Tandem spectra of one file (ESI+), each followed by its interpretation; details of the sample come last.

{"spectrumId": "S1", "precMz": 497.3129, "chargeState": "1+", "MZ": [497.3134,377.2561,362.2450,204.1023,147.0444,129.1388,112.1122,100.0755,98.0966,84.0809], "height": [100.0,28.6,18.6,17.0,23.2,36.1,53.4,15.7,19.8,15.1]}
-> Ion C28H41N4O4+, likely [M+H]+ of C28H40N4O4; structure open. RT = 125 s.
Fragment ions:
- m/z 497.3134 C28H41N4O4+ precursor
- m/z 362.2450 C20H32N3O3+ loss of C8H9NO
- m/z 204.1023 C12H14NO2+
- m/z 147.0444 C9H7O2+
- m/z 129.1388 C7H17N2+
- m/z 112.1122 C7H14N+
- m/z 100.0755 C5H10NO+
- m/z 98.0966 C6H12N+
- m/z 84.0809 C5H10N+
Candidates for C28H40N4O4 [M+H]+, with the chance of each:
- O=C1CC(c2ccc(O)cc2)NCCCNCCCCN(C(=O)CCc2ccc(O)cc2)CCCN1 (in silico), p=20%
- not listed, p=80%

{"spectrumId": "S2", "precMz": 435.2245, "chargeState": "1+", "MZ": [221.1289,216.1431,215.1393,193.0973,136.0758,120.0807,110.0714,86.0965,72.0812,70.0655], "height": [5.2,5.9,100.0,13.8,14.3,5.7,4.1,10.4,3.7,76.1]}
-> Ion C21H31N4O6+, likely [M+H]+ of C21H30N4O6; structure open. Likely class: Polypeptides. RT = 141 s.
Fragment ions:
- m/z 221.1289 C12H17N2O2+
- m/z 215.1393 C10H19N2O3+
- m/z 193.0973 C10H13N2O2+
- m/z 136.0758 C8H10NO+
- m/z 120.0807 C8H10N+
- m/z 110.0714 C5H8N3+
- m/z 86.0965 C5H12N+
- m/z 70.0655 C4H8N+
Candidates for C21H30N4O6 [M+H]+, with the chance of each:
- CC(C)C(NC(=O)C1CCCN1C(=O)C(Cc1ccc(O)cc1)NC(=O)CN)C(=O)O (in silico), p=21%
- not listed, p=79%

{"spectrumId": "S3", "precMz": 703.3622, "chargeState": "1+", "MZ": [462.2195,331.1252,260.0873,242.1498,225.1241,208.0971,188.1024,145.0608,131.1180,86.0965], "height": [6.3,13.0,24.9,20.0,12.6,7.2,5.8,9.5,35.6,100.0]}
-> Ion C29H51N8O12+, likely [M+H]+ of C29H50N8O12; structure open. RT = 142 s.
Fragment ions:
- m/z 462.2195 C18H32N5O9+
- m/z 260.0873 C9H14N3O6+
- m/z 242.1498 C11H20N3O3+
- m/z 225.1241 C11H17N2O3+
- m/z 208.0971 C11H14NO3+
- m/z 188.1024 C7H14N3O3+
- m/z 145.0608 C5H9N2O3+
- m/z 131.1180 C6H15N2O+
- m/z 86.0965 C5H12N+

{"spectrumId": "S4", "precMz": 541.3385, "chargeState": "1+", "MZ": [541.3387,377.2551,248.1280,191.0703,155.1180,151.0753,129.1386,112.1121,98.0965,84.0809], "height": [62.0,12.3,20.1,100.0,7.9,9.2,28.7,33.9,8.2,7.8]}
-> Ion C30H45N4O5+, likely [M+H]+ of C30H44N4O5; structure open. RT = 150 s.
Fragment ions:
- m/z 541.3387 C30H45N4O5+ precursor
- m/z 377.2551 C20H33N4O3+ loss of C10H12O2
- m/z 248.1280 C14H18NO3+
- m/z 191.0703 C11H11O3+
- m/z 155.1180 C8H15N2O+
- m/z 151.0753 C9H11O2+
- m/z 129.1386 C7H17N2+
- m/z 112.1121 C7H14N+
- m/z 98.0965 C6H12N+
- m/z 84.0809 C5H10N+

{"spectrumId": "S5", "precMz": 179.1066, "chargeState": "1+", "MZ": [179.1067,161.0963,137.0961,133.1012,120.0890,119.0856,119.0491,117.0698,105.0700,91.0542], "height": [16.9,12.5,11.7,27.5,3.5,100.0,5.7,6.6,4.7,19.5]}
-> The ion is C11H15O2+. RT = 162 s.
Fragment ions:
- m/z 179.1067 C11H15O2+ precursor
- m/z 161.0963 C11H13O+ loss of H2O
- m/z 137.0961 C9H13O+ loss of C2H2O
- m/z 133.1012 C10H13+ loss of CH2O2
- m/z 119.0856 C9H11+ loss of C2H4O2
- m/z 119.0491 C8H7O+ loss of C3H8O
- m/z 117.0698 C9H9+ loss of C2H6O2
- m/z 105.0700 C8H9+ loss of C3H6O2
- m/z 91.0542 C7H7+ loss of C4H8O2

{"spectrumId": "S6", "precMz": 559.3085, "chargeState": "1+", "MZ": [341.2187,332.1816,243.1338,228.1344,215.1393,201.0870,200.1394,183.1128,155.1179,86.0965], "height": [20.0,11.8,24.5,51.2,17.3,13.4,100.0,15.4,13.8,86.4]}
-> Ion C24H43N6O9+, likely [M+H]+ of C24H42N6O9; structure open. RT = 162 s.
Fragment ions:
- m/z 332.1816 C14H26N3O6+
- m/z 243.1338 C11H19N2O4+
- m/z 228.1344 C10H18N3O3+
- m/z 215.1393 C10H19N2O3+
- m/z 201.0870 C8H13N2O4+
- m/z 200.1394 C9H18N3O2+
- m/z 183.1128 C9H15N2O2+
- m/z 155.1179 C8H15N2O+
- m/z 86.0965 C5H12N+

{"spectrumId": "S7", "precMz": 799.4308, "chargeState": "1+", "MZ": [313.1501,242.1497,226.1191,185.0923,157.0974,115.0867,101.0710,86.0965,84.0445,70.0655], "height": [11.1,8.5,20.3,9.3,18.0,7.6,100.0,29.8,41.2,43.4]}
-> Ion C34H59N10O12+, likely [M+H]+ of C34H58N10O12; structure open. RT = 167 s.
Fragment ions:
- m/z 242.1497 C11H20N3O3+
- m/z 226.1191 C10H16N3O3+
- m/z 185.0923 C8H13N2O3+
- m/z 157.0974 C7H13N2O2+
- m/z 115.0867 C5H11N2O+
- m/z 101.0710 C4H9N2O+
- m/z 86.0965 C5H12N+
- m/z 84.0445 C4H6NO+
- m/z 70.0655 C4H8N+

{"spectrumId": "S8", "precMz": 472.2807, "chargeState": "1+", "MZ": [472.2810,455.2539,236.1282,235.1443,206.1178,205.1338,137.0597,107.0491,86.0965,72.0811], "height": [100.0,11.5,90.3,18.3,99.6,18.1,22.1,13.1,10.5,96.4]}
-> Ion C26H38N3O5+, likely [M+H]+ of C26H37N3O5; structure open. Likely class: Phenols. RT = 169 s.
Fragment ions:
- m/z 472.2810 C26H38N3O5+ precursor
- m/z 455.2539 C26H35N2O5+ loss of NH3
- m/z 236.1282 C13H18NO3+
- m/z 235.1443 C13H19N2O2+
- m/z 206.1178 C12H16NO2+
- m/z 205.1338 C12H17N2O+
- m/z 137.0597 C8H9O2+
- m/z 107.0491 C7H7O+
- m/z 86.0965 C5H12N+
- m/z 72.0811 C4H10N+
Candidates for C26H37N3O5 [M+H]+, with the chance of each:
- COc1cc(CCC(=O)NCCCN(CCCCN)C(=O)CCc2ccc(O)cc2)ccc1O (in silico), p=12%
- COc1cc(CCC(=O)N(CCCCN)CCCNC(=O)CCc2ccc(O)cc2)ccc1O (in silico), p=5%
- not listed, p=83%

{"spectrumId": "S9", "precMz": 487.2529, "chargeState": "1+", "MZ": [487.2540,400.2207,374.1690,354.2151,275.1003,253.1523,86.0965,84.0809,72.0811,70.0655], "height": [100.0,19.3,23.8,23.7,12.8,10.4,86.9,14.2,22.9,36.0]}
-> Ion C23H36N4NaO6+, likely [M+Na]+ of C23H36N4O6; structure open. Likely class: Polypeptides. Another ion of the same compound would help confirm this. RT = 172 s.
Fragment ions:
- m/z 487.2540 C23H36N4NaO6+ precursor
- m/z 400.2207 C20H31N3NaO4+ loss of C3H5NO2
- m/z 374.1690 C17H25N3NaO5+ loss of C6H11NO
- m/z 354.2151 C19H29N3NaO2+ loss of C4H7NO4
- m/z 275.1003 C12H16N2NaO4+
- m/z 253.1523 C11H22N2NaO3+
- m/z 86.0965 C5H12N+
- m/z 84.0809 C5H10N+
- m/z 72.0811 C4H10N+
- m/z 70.0655 C4H8N+

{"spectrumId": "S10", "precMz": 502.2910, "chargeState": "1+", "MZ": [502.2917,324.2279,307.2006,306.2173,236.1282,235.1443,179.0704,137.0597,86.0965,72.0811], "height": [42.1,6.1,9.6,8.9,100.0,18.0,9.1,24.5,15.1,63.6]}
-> Ion C27H40N3O6+, likely [M+H]+ of C27H39N3O6; structure open. Likely class: Phenols. RT = 172 s.
Fragment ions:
- m/z 502.2917 C27H40N3O6+ precursor
- m/z 324.2279 C17H30N3O3+ loss of C10H10O3
- m/z 307.2006 C17H27N2O3+ loss of C10H13NO3
- m/z 306.2173 C17H28N3O2+ loss of C10H12O4
- m/z 236.1282 C13H18NO3+
- m/z 235.1443 C13H19N2O2+
- m/z 179.0704 C10H11O3+
- m/z 137.0597 C8H9O2+
- m/z 86.0965 C5H12N+
- m/z 72.0811 C4H10N+
Candidates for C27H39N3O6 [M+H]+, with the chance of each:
- COc1cc(CCC(=O)NCCCCNCCCNC(=O)CCc2ccc(O)c(OC)c2)ccc1O (in silico), p=16%
- COc1ccc(CCC(=O)NCCCCNCCCNC(=O)CCc2ccc(OC)c(O)c2)cc1O (in silico), p=3%
- not listed, p=81%

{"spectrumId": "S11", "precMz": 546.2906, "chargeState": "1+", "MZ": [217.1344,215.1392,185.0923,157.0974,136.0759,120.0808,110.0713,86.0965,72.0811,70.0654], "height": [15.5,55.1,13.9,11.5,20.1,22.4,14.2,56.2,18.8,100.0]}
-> Ion C27H40N5O7+, likely [M+H]+ of C27H39N5O7; structure open. Likely class: Polypeptides. RT = 173 s.
Fragment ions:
- m/z 217.1344 C13H17N2O+
- m/z 215.1392 C10H19N2O3+
- m/z 185.0923 C8H13N2O3+
- m/z 157.0974 C7H13N2O2+
- m/z 136.0759 C8H10NO+
- m/z 120.0808 C8H10N+
- m/z 110.0713 C5H8N3+
- m/z 86.0965 C5H12N+
- m/z 72.0811 C4H10N+
- m/z 70.0654 C4H8N+
Candidates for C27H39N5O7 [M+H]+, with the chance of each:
- CC(C)C(NC(=O)C1CCCN1C(=O)C(CO)NC(=O)C1CCCN1C(=O)C(N)Cc1ccccc1)C(=O)O (in silico), p=22%
- not listed, p=78%

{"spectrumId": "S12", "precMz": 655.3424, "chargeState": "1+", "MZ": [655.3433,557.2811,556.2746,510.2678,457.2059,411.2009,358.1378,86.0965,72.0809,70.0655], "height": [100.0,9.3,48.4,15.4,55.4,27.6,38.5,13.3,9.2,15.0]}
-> Ion C31H48N6NaO8+, likely [M+Na]+ of C31H48N6O8; structure open. Likely class: Polypeptides. RT = 184 s.
Fragment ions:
- m/z 655.3433 C31H48N6NaO8+ precursor
- m/z 510.2678 C25H37N5NaO5+ loss of C6H11NO3
- m/z 358.1378 C16H21N3NaO5+
- m/z 86.0965 C5H12N+
- m/z 72.0809 C4H10N+
- m/z 70.0655 C4H8N+

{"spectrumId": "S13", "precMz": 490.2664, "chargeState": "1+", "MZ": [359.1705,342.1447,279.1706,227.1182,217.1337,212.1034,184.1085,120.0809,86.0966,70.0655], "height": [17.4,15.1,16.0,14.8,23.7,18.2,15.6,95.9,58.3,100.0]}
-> Ion C24H36N5O6+, likely [M+H]+ of C24H35N5O6; structure open. RT = 185 s.
Fragment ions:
- m/z 359.1705 C18H23N4O4+ loss of C6H13NO2
- m/z 342.1447 C18H20N3O4+ loss of C6H16N2O2
- m/z 279.1706 C15H23N2O3+
- m/z 227.1182 C14H15N2O+
- m/z 217.1337 C13H17N2O+
- m/z 212.1034 C9H14N3O3+
- m/z 184.1085 C8H14N3O2+
- m/z 120.0809 C8H10N+
- m/z 86.0966 C5H12N+
- m/z 70.0655 C4H8N+
Candidates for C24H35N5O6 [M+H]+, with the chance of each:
- CC(C)CC(NC(=O)C(Cc1ccccc1)NC(=O)C1CCCN1C(=O)C(N)CC(N)=O)C(=O)O (in silico), p=8%
- CCC(C)C(NC(=O)C(Cc1ccccc1)NC(=O)C1CCCN1C(=O)C(N)CC(N)=O)C(=O)O (in silico), p=6%
- not listed, p=86%

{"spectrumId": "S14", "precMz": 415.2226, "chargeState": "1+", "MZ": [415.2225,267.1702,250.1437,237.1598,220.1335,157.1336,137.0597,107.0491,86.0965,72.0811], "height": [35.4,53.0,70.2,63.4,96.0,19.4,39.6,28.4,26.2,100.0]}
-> Ion C23H31N2O5+, likely [M+H]+ of C23H30N2O5; structure open. Likely class: Phenols. RT = 196 s.
Fragment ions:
- m/z 415.2225 C23H31N2O5+ precursor
- m/z 267.1702 C14H23N2O3+ loss of C9H8O2
- m/z 250.1437 C14H20NO3+ loss of C9H11NO2
- m/z 237.1598 C13H21N2O2+ loss of C10H10O3
- m/z 220.1335 C13H18NO2+ loss of C10H13NO3
- m/z 157.1336 C8H17N2O+
- m/z 137.0597 C8H9O2+
- m/z 107.0491 C7H7O+
- m/z 86.0965 C5H12N+
- m/z 72.0811 C4H10N+
Candidates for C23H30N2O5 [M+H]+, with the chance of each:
- COc1cc(CCC(=O)NCCCCNC(=O)CCc2ccc(O)cc2)ccc1O (in silico), p=21%
- not listed, p=79%

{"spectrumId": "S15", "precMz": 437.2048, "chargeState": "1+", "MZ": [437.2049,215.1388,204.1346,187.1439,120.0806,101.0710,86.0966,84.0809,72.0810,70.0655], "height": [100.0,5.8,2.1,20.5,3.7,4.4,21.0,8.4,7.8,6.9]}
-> Ion C23H30N2NaO5+, likely [M+Na]+ of C23H30N2O5; structure open. Likely class: Phenols. Another ion of the same compound would help confirm this. RT = 197 s.
Fragment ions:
- m/z 437.2049 C23H30N2NaO5+ precursor
- m/z 215.1388 C10H19N2O3+
- m/z 187.1439 C9H19N2O2+
- m/z 120.0806 C8H10N+
- m/z 101.0710 C4H9N2O+
- m/z 86.0966 C5H12N+
- m/z 84.0809 C5H10N+
- m/z 72.0810 C4H10N+
- m/z 70.0655 C4H8N+

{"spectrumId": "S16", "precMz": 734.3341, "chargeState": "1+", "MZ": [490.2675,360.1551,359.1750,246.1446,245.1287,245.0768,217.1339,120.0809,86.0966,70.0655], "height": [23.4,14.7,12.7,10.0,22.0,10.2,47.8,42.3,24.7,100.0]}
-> Ion C33H48N7O12+, likely [M+H]+ of C33H47N7O12; structure open. Likely class: Polypeptides. RT = 198 s.
Fragment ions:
- m/z 490.2675 C24H36N5O6+
- m/z 360.1551 C18H22N3O5+
- m/z 359.1750 C23H23N2O2+
- m/z 246.1446 C10H20N3O4+
- m/z 245.1287 C14H17N2O2+
- m/z 245.0768 C9H13N2O6+
- m/z 217.1339 C13H17N2O+
- m/z 120.0809 C8H10N+
- m/z 86.0966 C5H12N+
- m/z 70.0655 C4H8N+

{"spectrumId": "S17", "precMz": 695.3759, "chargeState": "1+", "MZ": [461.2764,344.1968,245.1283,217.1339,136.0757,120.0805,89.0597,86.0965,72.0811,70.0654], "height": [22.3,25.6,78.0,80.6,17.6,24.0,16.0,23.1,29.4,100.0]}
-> Ion C36H51N6O8+, likely [M+H]+ of C36H50N6O8; structure open. Likely class: Polypeptides. RT = 213 s.
Fragment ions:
- m/z 461.2764 C24H37N4O5+
- m/z 344.1968 C19H26N3O3+
- m/z 245.1283 C14H17N2O2+
- m/z 217.1339 C13H17N2O+
- m/z 136.0757 C8H10NO+
- m/z 120.0805 C8H10N+
- m/z 86.0965 C5H12N+
- m/z 72.0811 C4H10N+
- m/z 70.0654 C4H8N+
Candidates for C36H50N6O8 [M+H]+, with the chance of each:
- CC(NC(=O)C(N)Cc1ccc(O)cc1)C(=O)N1CCCC1C(=O)NC(Cc1ccccc1)C(=O)NC(C(=O)NC(C(=O)O)C(C)C)C(C)C (in silico), p=23%
- not listed, p=77%

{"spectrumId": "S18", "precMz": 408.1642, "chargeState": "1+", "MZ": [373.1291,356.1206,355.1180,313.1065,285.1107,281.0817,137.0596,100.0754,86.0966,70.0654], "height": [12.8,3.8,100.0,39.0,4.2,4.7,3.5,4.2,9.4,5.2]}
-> Ion C20H26NO8+, likely [M+NH4]+ of C20H22O8; structure open. RT = 214 s.
Fragment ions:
- m/z 373.1291 C20H21O7+ loss of H2O + NH3
- m/z 355.1180 C20H19O6+ loss of 2 H2O + NH3
- m/z 313.1065 C18H17O5+ loss of C2H9NO3
- m/z 281.0817 C17H13O4+ loss of C3H13NO4
Candidates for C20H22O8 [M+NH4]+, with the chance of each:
- COc1cc(CCC(=O)O)cc(-c2cc(CCC(=O)O)cc(OC)c2O)c1O, p=19%
- not listed, p=81%

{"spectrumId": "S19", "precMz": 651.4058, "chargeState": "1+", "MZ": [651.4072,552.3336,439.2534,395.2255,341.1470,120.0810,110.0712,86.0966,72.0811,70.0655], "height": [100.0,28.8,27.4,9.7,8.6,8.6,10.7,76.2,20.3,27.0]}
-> Ion C30H56N6NaO8+, likely [M+Na]+ of C30H56N6O8; structure open. Another ion of the same compound would help confirm this. RT = 218 s.
Fragment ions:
- m/z 651.4072 C30H56N6NaO8+ precursor
- m/z 120.0810 C8H10N+
- m/z 110.0712 C5H8N3+
- m/z 86.0966 C5H12N+
- m/z 72.0811 C4H10N+
- m/z 70.0655 C4H8N+

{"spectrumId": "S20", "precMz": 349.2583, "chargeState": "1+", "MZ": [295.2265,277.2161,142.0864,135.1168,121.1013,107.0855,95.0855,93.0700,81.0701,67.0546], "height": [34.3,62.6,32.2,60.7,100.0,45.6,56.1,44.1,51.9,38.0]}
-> Ion C18H37O6+, likely [M+H]+ of C18H36O6; structure open. Likely class: Fatty Acyls. RT = 218 s.
Fragment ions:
- m/z 295.2265 C18H31O3+ loss of 3 H2O
- m/z 277.2161 C18H29O2+ loss of H8O4
- m/z 135.1168 C10H15+
- m/z 121.1013 C9H13+
- m/z 107.0855 C8H11+
- m/z 95.0855 C7H11+
- m/z 93.0700 C7H9+
- m/z 81.0701 C6H9+
- m/z 67.0546 C5H7+
Candidates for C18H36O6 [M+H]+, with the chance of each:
- 9,10,12,13-Tetrahydroxyoctadecanoic acid, CCCCCC(O)C(O)CC(O)C(O)CCCCCCCC(=O)O, p=19%
- O=C(O)CCCCCCCC(O)CCC(O)C(O)CCCCCO (in silico), p=5%
- not listed, p=76%
